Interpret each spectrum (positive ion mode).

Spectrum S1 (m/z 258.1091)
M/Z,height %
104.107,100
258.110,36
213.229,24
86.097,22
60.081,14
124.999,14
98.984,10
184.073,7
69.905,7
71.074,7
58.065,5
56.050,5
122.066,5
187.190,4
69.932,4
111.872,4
Formula C8H20NO6P, ion [M+H]+. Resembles Glycero-3-phosphocholine (C[N+](C)(C)CCOP(=O)([O-])OCC(O)CO) but not peak for peak; possibly an isomer. Belongs to Lipids and lipid-like molecules / Glycerophospholipids. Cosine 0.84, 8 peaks. RT 754 s.
Assigned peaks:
- 56.050: C3H6N+
- 58.065: C3H8N+
- 60.081: C3H10N+
- 86.097: C5H12N+
- 98.984: H4O4P+
- 104.107: C5H14NO+
- 124.999: C2H6O4P+
- 184.073: C5H15NO4P+
- 258.110: precursor

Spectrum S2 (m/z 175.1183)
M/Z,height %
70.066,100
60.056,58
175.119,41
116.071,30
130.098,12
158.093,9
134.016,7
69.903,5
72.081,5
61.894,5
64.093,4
Neutral formula C6H14N4O2 ([M+H]+); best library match Arginine, SMILES NC(N)=NCCCC(N)C(=O)O. Compound class: Organic acids and derivatives > Carboxylic acids and derivatives. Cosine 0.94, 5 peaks. RT 1346 s.
Assigned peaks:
- 70.066: C4H8N+
- 116.071: C5H10NO2+ (piece *CCCC(N)C(=O)O)
- 130.098: C5H12N3O+
- 158.093: C6H12N3O2+
- 175.119: precursor

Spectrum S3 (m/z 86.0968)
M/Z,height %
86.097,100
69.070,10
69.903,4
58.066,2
The ion is C5H12N+. RT 1173 s.
Structure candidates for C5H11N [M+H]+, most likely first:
- Piperidine, C1CCNCC1, p=0.07
- 3-methylbut-3-en-2-amine, C=C(C)C(C)N, p=0.06
- 3-methylbut-1-en-1-amine, CC(C)C=CN, p=0.04
- 3-methylbutan-1-imine, CC(C)CC=N, p=0.03
- none of these, p=0.80
Assigned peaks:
- 58.066: C3H8N+
- 69.070: C5H9+
- 86.097: precursor

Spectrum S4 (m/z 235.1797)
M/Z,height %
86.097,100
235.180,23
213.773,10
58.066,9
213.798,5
C14H23N2O+; most likely C14H22N2O as [M+H]+. No structure assigned. RT 180 s.
Assigned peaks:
- 58.066: C3H8N+
- 86.097: C5H12N+
- 235.180: precursor

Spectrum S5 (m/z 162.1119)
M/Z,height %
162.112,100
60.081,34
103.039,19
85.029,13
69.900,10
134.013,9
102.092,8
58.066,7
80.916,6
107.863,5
The ion is C7H16NO3+. RT 705 s.
Assigned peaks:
- 58.066: C3H8N+
- 60.081: C3H10N+
- 85.029: C4H5O2+
- 102.092: C5H12NO+
- 103.039: C4H7O3+
- 162.112: precursor

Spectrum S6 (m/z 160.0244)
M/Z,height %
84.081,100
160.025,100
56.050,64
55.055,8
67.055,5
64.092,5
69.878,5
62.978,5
Precursor ion composition C6H10NS2+; no structure assigned. RT 177 s.
Assigned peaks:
- 55.055: C4H7+
- 56.050: C3H6N+
- 67.055: C5H7+
- 84.081: C5H10N+
- 160.025: precursor

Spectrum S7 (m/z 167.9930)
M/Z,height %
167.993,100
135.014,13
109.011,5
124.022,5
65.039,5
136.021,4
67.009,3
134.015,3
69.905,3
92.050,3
Formula C7H5NS2, ion [M+H]+. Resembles 2-Mercaptobenzothiazole (S=c1[nH]c2ccccc2s1) but not peak for peak; possibly an isomer. (Benzothiazoles). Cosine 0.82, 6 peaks. RT 214 s.
Assigned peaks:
- 65.039: C5H5+
- 92.050: C6H6N+
- 109.011: C6H5S+
- 124.022: C6H6NS+
- 135.014: C7H5NS+•
- 136.021: C7H6NS+
- 167.993: precursor

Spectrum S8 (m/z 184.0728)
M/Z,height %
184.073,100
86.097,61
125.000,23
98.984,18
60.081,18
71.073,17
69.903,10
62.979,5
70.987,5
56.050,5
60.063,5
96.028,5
The ion is C5H15NO4P+. RT 808 s.
Assigned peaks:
- 56.050: C3H6N+
- 60.081: C3H10N+
- 86.097: C5H12N+
- 98.984: H4O4P+
- 125.000: C2H6O4P+
- 184.073: precursor

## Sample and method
Mass spectrometer: Thermo Q Exactive Orbitrap
Run type: blank
Project: Exogenous L-serine supply protects against retinopathy of prematurity in a murine model
